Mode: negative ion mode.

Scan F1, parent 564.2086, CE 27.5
520.2188,999(C26H34NO10-) 59.0125,345 521.2235,143 61.9870,139 71.0126,125 502.2121,105 101.0233,88 229.1597,84(C16H21O-) 475.1967,82(C25H31O9-) 73.0282,78 106.0414,73 407.2075,70(C22H31O7-) 245.1535,57 175.1117,56
Interpretation: Composition C27H34NO12-; not identified further.

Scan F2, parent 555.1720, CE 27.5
216.0058,999 59.0125,570 231.0294,477(C12H7O5-) 265.0926,135(C10H17O8-) 188.0106,72 71.0125,63 103.0389,60 101.0233,45 85.0282,44 217.0088,42 89.0232,38 307.1547,32 113.0233,31 232.0332,30
Interpretation: Composition C25H31O14-; not identified further.

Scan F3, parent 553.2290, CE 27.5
349.1654,999(C19H25O6-) 305.1755,183(C18H25O4-) 247.1336,180(C15H19O3-) 231.1021,105(C14H15O3-) 177.0913,88 350.1689,84 220.1100,77 175.0755,60 149.0597,53 87.0439,52 331.1550,49(C19H23O5-) 229.1228,39 204.0786,35 553.2277,29(precursor)
Interpretation: Ion C27H37O12-, likely [M-H]- of C27H38O12; structure open.

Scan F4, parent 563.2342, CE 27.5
401.1813,999(C19H29O9-) 163.0755,354 151.0755,329 283.1183,228(C14H19O6-) 207.0656,159 135.0440,134 563.2364,128(precursor) 177.0551,124(C10H9O3-) 265.1081,119(C14H17O5-) 195.0655,76 239.1292,65(C13H19O4-) 402.1841,61 123.0439,41 313.1286,32
Interpretation: Composition C25H39O14-; not identified further.

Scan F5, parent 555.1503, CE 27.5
350.0793,999(C20H14O6-•) 555.1499,759(precursor) 351.0864,515 59.0125,216 263.0712,114(C17H11O3-) 267.0294,110 495.1306,70(C26H23O10-) 101.0596,53 277.0865,52(C18H13O3-) 132.0208,51 279.0299,49 229.0502,46(C13H9O4-) 173.0595,43 352.0904,43
Interpretation: Ion C28H27O12-, likely [M-H]- of C28H28O12; structure open.

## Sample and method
Source given for the study: Citrus trifoliata
Mass spectrometer: Q Exactive
Data set: Reference metabolome of Citrus trifoliata, several tissues, redundant spectra removed
